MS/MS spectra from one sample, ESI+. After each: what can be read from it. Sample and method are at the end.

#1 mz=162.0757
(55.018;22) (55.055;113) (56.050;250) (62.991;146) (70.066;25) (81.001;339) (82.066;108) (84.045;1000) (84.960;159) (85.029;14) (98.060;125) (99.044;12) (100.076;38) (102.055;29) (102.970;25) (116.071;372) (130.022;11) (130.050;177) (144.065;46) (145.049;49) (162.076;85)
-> C6H12NO4+; most likely C6H11NO4 as [M+H]+. No structure assigned. Class: Carboxylic acids and derivatives. (p = 0.99). RT = 2.1 min.
Fragment ions: 162.076 C6H12NO4+ precursor; 145.049 C6H9O4+ (NH3 lost); 144.065 C6H10NO3+ (H2O lost); 130.050 C5H8NO3+ (CH4O lost); 116.071 C5H10NO2+ (CH2O2 lost); 98.060 C5H8NO+ (CH2O2 + H2O lost); 84.045 C4H6NO+ (C2H6O3 lost); 82.066 C5H8N+ (CH4O4 lost); 56.050 C3H6N+; 55.055 C4H7+
Structure candidates for C6H11NO4 [M+H]+, most likely first: Glutamic acid gamma methyl ester, COC(=O)CCC(N)C(=O)O, p=36%; Aminoadipate, NC(CCCC(=O)O)C(=O)O, p=11%; not listed, p=53%

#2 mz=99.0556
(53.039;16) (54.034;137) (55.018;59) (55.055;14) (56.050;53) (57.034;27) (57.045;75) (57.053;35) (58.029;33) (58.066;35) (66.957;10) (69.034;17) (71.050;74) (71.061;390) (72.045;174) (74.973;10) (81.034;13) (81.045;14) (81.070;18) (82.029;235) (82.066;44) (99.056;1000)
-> C4H7N2O+; most likely C4H6N2O as [M+H]+. No structure assigned. (p = 0.90). RT = 2.2 min.
Fragment ions: 99.056 C4H7N2O+ precursor; 82.029 C4H4NO+ (NH3 lost); 72.045 C3H6NO+ (HCN lost); 71.061 C3H7N2+ (CO lost); 58.029 C2H4NO+ (C2H3N lost); 57.045 C2H5N2+ (C2H2O lost); 57.034 C3H5O+ (CH2N2 lost); 56.050 C3H6N+ (HNCO lost); 55.018 C3H3O+ (CH4N2 lost); 54.034 C3H4N+ (CH3NO lost)

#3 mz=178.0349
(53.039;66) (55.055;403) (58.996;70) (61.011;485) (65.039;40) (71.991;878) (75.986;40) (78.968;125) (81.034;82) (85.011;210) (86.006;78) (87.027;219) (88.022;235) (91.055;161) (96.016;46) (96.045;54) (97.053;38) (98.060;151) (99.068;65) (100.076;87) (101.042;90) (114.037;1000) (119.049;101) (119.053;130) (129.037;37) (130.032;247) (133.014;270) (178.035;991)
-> Composition C6H12NOS2+; not identified further. (p = 1.00). RT = 2.1 min.
Fragment ions: 178.035 C6H12NOS2+ precursor; 133.014 C5H9S2+ (CH3NO lost); 130.032 C5H8NOS+ (CH4S lost); 119.053 C5H11OS+ (CHNS lost); 114.037 C5H8NS+ (CH4OS lost); 101.042 C5H9S+ (CH3NOS lost); 100.076 C5H10NO+ (CH2S2 lost); 98.060 C5H8NO+ (CH4S2 lost); 96.045 C5H6NO+ (CH6S2 lost); 88.022 C3H6NS+ (C3H6OS lost); 87.027 C4H7S+ (C2H5NOS lost); 86.006 C3H4NS+ (C3H8OS lost); 85.011 C4H5S+ (C2H7NOS lost); 81.034 C5H5O+ (CH7NS2 lost); 78.968 CH3S2+ (C5H9NO lost); 75.986 CH2NOS+; 71.991 C2H2NS+; 61.011 C2H5S+; 58.996 C2H3S+; 55.055 C4H7+; 53.039 C4H5+
Structure candidates for C6H11NOS2 [M+H]+, most likely first: sulforaphane, C[S+]([O-])CCCCN=C=S, p=10%; not listed, p=90%

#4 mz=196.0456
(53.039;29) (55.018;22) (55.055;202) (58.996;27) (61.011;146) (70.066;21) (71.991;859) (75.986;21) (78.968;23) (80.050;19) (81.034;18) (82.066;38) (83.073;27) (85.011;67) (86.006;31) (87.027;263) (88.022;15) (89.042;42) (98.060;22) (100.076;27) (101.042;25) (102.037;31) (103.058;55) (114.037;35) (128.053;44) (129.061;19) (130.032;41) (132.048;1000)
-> C6H14NO2S2+; most likely C6H13NO2S2 as [M+H]+. No structure assigned. (p = 0.99). RT = 2.1 min.
Fragment ions: 132.048 C5H10NOS+ (CH4OS lost); 130.032 C5H8NOS+ (CH6OS lost); 128.053 C6H10NS+ (H4O2S lost); 103.058 C5H11S+ (CH3NO2S lost); 89.042 C4H9S+; 87.027 C4H7S+; 85.011 C4H5S+; 71.991 C2H2NS+; 61.011 C2H5S+; 55.055 C4H7+

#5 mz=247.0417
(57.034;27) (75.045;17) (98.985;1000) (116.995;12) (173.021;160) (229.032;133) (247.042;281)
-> C7H12NaO8+; most likely C7H12O8 as [M+Na]+. No structure assigned. This ion alone may not settle the call. (p = 0.92). RT = 2.0 min.
Fragment ions: 247.042 C7H12NaO8+ precursor; 229.032 C7H10NaO7+ (H2O lost)

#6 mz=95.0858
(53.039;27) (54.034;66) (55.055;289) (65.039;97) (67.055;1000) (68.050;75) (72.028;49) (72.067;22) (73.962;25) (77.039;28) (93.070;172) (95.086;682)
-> Composition C7H11+; not identified further. (p = 1.00). RT = 2.0 min.
Fragment ions: 95.086 C7H11+ precursor; 67.055 C5H7+ (C2H4 lost); 65.039 C5H5+ (C2H6 lost); 55.055 C4H7+ (C3H4 lost)
Structure candidates for C7H12O [M+H-H2O]+, most likely first: 2E,4Z-Heptadien-1-ol, CCC=CC=CCO, p=13%; not listed, p=87%

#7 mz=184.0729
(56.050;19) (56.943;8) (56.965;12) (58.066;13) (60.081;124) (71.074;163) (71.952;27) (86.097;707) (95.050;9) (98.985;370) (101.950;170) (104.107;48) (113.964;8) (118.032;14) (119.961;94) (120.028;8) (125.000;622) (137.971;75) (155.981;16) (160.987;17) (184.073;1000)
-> Putatively Phosphocholine (C5H15NO4P, [M]+): OP(=O)(O)OCC[N+](C)(C)C. Compound class: Organonitrogen compounds. RT = 2.0 min.
Fragment ions: 184.073 C5H15NO4P+ precursor; 125.000 C2H6O4P+ (C3H9N lost); 104.107 C5H14NO+ choline; 98.985 H4O4P+ (C5H11N lost); 86.097 C5H12N+ (H3PO4 lost); 60.081 C3H10N+ protonated trimethylamine; 58.066 C3H8N+ dimethyliminium; 56.050 C3H6N+

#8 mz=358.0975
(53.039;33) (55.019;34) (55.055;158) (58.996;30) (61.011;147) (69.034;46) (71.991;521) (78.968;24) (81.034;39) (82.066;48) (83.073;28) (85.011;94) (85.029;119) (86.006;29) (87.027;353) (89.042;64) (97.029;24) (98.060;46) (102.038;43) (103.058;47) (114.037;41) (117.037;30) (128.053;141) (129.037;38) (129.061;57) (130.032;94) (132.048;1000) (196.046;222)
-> C12H23NO7S2, [M+H]+: CS(=O)CCCCC(=NO)SC1OC(CO)C(O)C(O)C1O or an isomer (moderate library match). RT = 2.0 min.
Fragment ions: 132.048 C5H10NOS+; 130.032 C5H8NOS+; 128.053 C6H10NS+; 103.058 C5H11S+; 102.038 C4H8NS+; 98.060 C5H8NO+; 97.029 C5H5O2+; 87.027 C4H7S+; 85.011 C4H5S+; 81.034 C5H5O+; 61.011 C2H5S+

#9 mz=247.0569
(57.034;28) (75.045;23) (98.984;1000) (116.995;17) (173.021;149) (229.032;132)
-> C6H16O8P+; most likely C6H15O8P as [M+H]+. No structure assigned. (p = 0.99). RT = 2.1 min.
Fragment ions: 173.021 C3H10O6P+ (C3H6O2 lost); 98.984 H4O4P+
Structure candidates for C6H15O8P [M+H]+, most likely first: glycero-3-phospho-(1'-glycerol), O=P(O)(OCC(O)CO)OCC(O)CO, p=60%; O=P(O)(OCC(O)CO)OC(CO)CO, p=4%; not listed, p=36%

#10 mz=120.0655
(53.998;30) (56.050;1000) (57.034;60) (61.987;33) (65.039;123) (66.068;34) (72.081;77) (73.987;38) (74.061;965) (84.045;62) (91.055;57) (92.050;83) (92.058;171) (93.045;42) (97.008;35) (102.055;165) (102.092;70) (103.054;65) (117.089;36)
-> C4H10NO3+; most likely C4H9NO3 as [M+H]+. No structure assigned. Class: Carboxylic acids and derivatives. (p = 0.96). RT = 2.1 min.
Fragment ions: 102.055 C4H8NO2+ (H2O lost); 84.045 C4H6NO+ (2 H2O lost); 74.061 C3H8NO+ (CH2O2 lost); 57.034 C3H5O+ (CH5NO2 lost); 56.050 C3H6N+ (CH2O2 + H2O lost)
Structure candidates for C4H9NO3 [M+H]+, most likely first: threonine, CC(O)C(N)C(=O)O, p=11%; not listed, p=89%

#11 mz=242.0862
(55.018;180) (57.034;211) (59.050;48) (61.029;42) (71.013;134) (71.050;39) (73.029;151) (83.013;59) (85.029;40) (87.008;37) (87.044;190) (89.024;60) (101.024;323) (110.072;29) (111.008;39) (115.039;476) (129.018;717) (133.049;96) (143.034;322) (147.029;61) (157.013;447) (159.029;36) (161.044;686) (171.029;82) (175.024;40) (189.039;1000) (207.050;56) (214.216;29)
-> C7H16NO8+; most likely C7H12O8 as [M+NH4]+. No structure assigned. (p = 0.99). RT = 2.1 min.
Fragment ions: 207.050 C7H11O7+ (H2O + NH3 lost); 189.039 C7H9O6+ (2 H2O + NH3 lost); 175.024 C6H7O6+ (CH9NO2 lost); 171.029 C7H7O5+ (H9NO3 lost); 161.044 C6H9O5+ (CH7NO3 lost); 157.013 C6H5O5+ (CH11NO3 lost); 147.029 C5H7O5+ (C2H9NO3 lost); 143.034 C6H7O4+ (CH9NO4 lost); 133.049 C5H9O4+; 129.018 C5H5O4+; 115.039 C5H7O3+; 101.024 C4H5O3+; 89.024 C3H5O3+; 87.044 C4H7O2+; 83.013 C4H3O2+; 73.029 C3H5O2+; 71.013 C3H3O2+; 61.029 C2H5O2+; 59.050 C3H7O+; 57.034 C3H5O+; 55.018 C3H3O+

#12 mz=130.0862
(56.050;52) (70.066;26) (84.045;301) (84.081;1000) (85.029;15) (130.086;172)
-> C6H12NO2+; most likely C6H11NO2 as [M+H]+. No structure assigned. Class: Carboxylic acids and derivatives. (p = 0.99). RT = 2.1 min.
Fragment ions: 130.086 C6H12NO2+ precursor; 84.081 C5H10N+ (CH2O2 lost); 84.045 C4H6NO+ (C2H6O lost); 56.050 C3H6N+ (C3H6O2 lost)
Structure candidates for C6H11NO2 [M+H]+, most likely first: Pipecolic acid, O=C(O)C1CCCCN1, p=46%; not listed, p=54%

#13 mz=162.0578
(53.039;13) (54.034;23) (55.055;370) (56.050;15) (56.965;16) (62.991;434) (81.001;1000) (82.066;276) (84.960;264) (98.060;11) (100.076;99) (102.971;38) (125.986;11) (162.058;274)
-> Composition C6H12NO2S+; not identified further. Class: Sulfonyls. (p = 1.00). RT = 1.9 min.
Fragment ions: 162.058 C6H12NO2S+ precursor; 100.076 C5H10NO+ (CH2OS lost); 82.066 C5H8N+ (CH4O2S lost); 81.001 CH5O2S+ (C5H7N lost); 62.991 CH3OS+ (C5H9NO lost); 55.055 C4H7+

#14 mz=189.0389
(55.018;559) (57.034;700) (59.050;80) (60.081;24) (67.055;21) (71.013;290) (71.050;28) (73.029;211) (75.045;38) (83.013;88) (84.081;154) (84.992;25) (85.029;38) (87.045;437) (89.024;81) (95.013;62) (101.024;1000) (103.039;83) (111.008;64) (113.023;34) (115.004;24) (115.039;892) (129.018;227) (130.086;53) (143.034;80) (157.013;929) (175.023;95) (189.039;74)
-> Precursor ion composition C7H9O6+; no structure assigned. Co-elutes with scan 11, which gives this ion as a fragment: possibly formed in the source. RT = 2.0 min.
Fragment ions: 189.039 C7H9O6+ precursor; 175.023 C6H7O6+ (CH2 lost); 157.013 C6H5O5+ (CH4O lost); 143.034 C6H7O4+ (CH2O2 lost); 129.018 C5H5O4+ (C2H4O2 lost); 115.039 C5H7O3+ (C2H2O3 lost); 111.008 C5H3O3+ (C2H6O3 lost); 103.039 C4H7O3+ (C3H2O3 lost); 101.024 C4H5O3+ (C3H4O3 lost); 95.013 C5H3O2+ (C2H6O4 lost); 89.024 C3H5O3+; 87.045 C4H7O2+; 83.013 C4H3O2+; 73.029 C3H5O2+; 71.013 C3H3O2+; 59.050 C3H7O+; 57.034 C3H5O+; 55.018 C3H3O+

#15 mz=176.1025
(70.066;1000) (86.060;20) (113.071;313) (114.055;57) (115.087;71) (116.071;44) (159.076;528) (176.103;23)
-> Level 2: Citrulline | C6H13N3O3 | [M+H]+ | NC(=O)NCCCC(N)C(=O)O Stereochemistry is not determined. Compound class: Organic acids and derivatives > Carboxylic acids and derivatives. RT = 1.9 min.
Fragment ions: 176.103 C6H14N3O3+ precursor; 159.076 C6H11N2O3+ (NH3 lost); 116.071 C5H10NO2+ (CH4N2O lost); 115.087 C5H11N2O+ (CH3NO2 lost); 114.055 C5H8NO2+ (CH6N2O lost); 113.071 C5H9N2O+ (CH5NO2 lost); 70.066 C4H8N+

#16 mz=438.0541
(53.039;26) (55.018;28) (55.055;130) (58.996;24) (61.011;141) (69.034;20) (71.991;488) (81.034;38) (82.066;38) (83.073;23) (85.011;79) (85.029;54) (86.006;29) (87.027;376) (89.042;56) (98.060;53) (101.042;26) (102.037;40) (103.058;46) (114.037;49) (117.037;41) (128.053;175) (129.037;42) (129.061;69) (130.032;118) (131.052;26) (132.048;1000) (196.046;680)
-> [M+H]+, C12H23NO10S3, CS(=O)CCCCC(=NOS(=O)(=O)O)SC1OC(CO)C(O)C(O)C1O, Glucoraphanin [level 2]. Class: Organooxygen compounds. RT = 2.1 min.
Fragment ions: 132.048 C5H10NOS+; 131.052 C6H11OS+; 130.032 C5H8NOS+; 129.037 C6H9OS+; 128.053 C6H10NS+; 117.037 C5H9OS+; 114.037 C5H8NS+; 103.058 C5H11S+; 102.037 C4H8NS+; 101.042 C5H9S+; 98.060 C5H8NO+; 89.042 C4H9S+; 87.027 C4H7S+; 86.006 C3H4NS+; 85.029 C4H5O2+; 85.011 C4H5S+; 82.066 C5H8N+; 81.034 C5H5O+; 71.991 C2H2NS+; 61.011 C2H5S+; 55.055 C4H7+; 55.018 C3H3O+; 53.039 C4H5+

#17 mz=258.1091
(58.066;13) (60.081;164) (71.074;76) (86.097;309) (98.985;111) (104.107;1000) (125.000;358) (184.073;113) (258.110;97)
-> [M+H]+, C8H20NO6P, C[N+](C)(C)CCOP(=O)([O-])OCC(O)CO, Glycero-3-phosphocholine [level 2] A positional isomer or stereoisomer could give the same spectrum. Compound class: Glycerophospholipids. RT = 1.9 min.
Fragment ions: 258.110 C8H21NO6P+ precursor; 184.073 C5H15NO4P+ (C3H6O2 lost); 125.000 C2H6O4P+; 104.107 C5H14NO+; 98.985 H4O4P+; 86.097 C5H12N+; 60.081 C3H10N+; 58.066 C3H8N+

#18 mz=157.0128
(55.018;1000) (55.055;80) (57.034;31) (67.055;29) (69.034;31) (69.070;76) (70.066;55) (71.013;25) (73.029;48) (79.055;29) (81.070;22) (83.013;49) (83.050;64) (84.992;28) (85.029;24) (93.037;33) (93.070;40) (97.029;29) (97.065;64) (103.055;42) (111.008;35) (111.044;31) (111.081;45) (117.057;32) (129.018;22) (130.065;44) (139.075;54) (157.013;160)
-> Composition C6H5O5+; not identified further. Possibly formed in the source. (p = 0.97). RT = 2.1 min.
Fragment ions: 157.013 C6H5O5+ precursor; 83.013 C4H3O2+ (C2H2O3 lost); 73.029 C3H5O2+ (C3O3 lost); 55.018 C3H3O+

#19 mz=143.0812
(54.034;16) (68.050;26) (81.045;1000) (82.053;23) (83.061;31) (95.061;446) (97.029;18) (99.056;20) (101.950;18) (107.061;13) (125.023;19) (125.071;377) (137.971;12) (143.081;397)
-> C6H11N2O2+; most likely C6H10N2O2 as [M+H]+. No structure assigned. (p = 0.98). RT = 2.0 min.
Fragment ions: 143.081 C6H11N2O2+ precursor; 125.071 C6H9N2O+ (H2O lost); 95.061 C5H7N2+ (CH4O2 lost); 81.045 C4H5N2+ (C2H6O2 lost)

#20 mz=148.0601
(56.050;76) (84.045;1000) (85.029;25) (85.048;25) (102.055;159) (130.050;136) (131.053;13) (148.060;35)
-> glutamic acid, C5H9NO4, [M+H]+, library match (level 2). SMILES NC(CCC(=O)O)C(=O)O. (Carboxylic acids and derivatives). RT = 1.9 min.
Fragment ions: 148.060 C5H10NO4+ precursor; 130.050 C5H8NO3+ (H2O lost); 102.055 C4H8NO2+ (CH2O2 lost); 85.029 C4H5O2+ (CH5NO2 lost); 84.045 C4H6NO+ (CH2O2 + H2O lost); 56.050 C3H6N+ (C2H4O4 lost)

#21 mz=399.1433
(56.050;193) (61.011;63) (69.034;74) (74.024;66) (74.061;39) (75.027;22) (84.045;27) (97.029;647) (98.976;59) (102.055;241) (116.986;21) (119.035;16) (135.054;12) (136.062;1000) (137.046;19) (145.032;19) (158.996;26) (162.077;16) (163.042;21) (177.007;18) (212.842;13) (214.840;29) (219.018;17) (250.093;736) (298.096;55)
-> Level 2: S-adenosyl-L-methionine | C15H22N6O5S | [M+H]+ | C[S+](CCC(N)C(=O)[O-])CC1OC(n2cnc3c(N)ncnc32)C(O)C1O. Compound class: Nucleosides, nucleotides, and analogues > 5-deoxyribonucleosides. RT = 1.8 min.
Fragment ions: 145.032 C6H9O2S+; 102.055 C4H8NO2+; 97.029 C5H5O2+; 84.045 C4H6NO+; 74.061 C3H8NO+; 74.024 C2H4NO2+; 69.034 C4H5O+; 61.011 C2H5S+; 56.050 C3H6N+

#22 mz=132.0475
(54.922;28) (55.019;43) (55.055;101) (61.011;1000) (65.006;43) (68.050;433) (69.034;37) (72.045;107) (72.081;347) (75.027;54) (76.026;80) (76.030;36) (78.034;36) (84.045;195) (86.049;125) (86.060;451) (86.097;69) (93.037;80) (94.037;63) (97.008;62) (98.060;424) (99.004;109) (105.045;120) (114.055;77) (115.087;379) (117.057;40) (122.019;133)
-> Composition C5H10NOS+; not identified further. (p = 0.99). RT = 1.9 min.
Fragment ions: 98.060 C5H8NO+ (H2S lost); 93.037 C3H9OS+ (C2HN lost); 86.060 C4H8NO+ (CH2S lost); 84.045 C4H6NO+ (CH4S lost); 75.027 C3H7S+ (C2H3NO lost); 72.081 C4H10N+ (COS lost); 72.045 C3H6NO+ (C2H4S lost); 68.050 C4H6N+ (CH4OS lost); 65.006 CH5OS+ (C4H5N lost); 61.011 C2H5S+ (C3H5NO lost); 55.055 C4H7+ (CH3NOS lost); 55.019 C3H3O+ (C2H7NS lost)

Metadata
Species: Arabidopsis thaliana
Instrument: Q Exactive
Study design: Arabidopsis thaliana wild type (Col) and a sulfotransferase 2a (st2a) mutant were wounded and leaves sampled 0 to 6 hours afterwards. Plants were grown under ambient light or far-red enriched light, to study how genotype and light affect the wound response metabolome.
Material: leaves
Setting: ambient light
Method: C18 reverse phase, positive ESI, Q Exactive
Extract: methanol-water (1:1)
Time: 0 h after wounding
Treatment: wounding
Genotype: sulfotransferase 2a mutant
Dataset: Athaliana WT mutant 0-6h positive mode
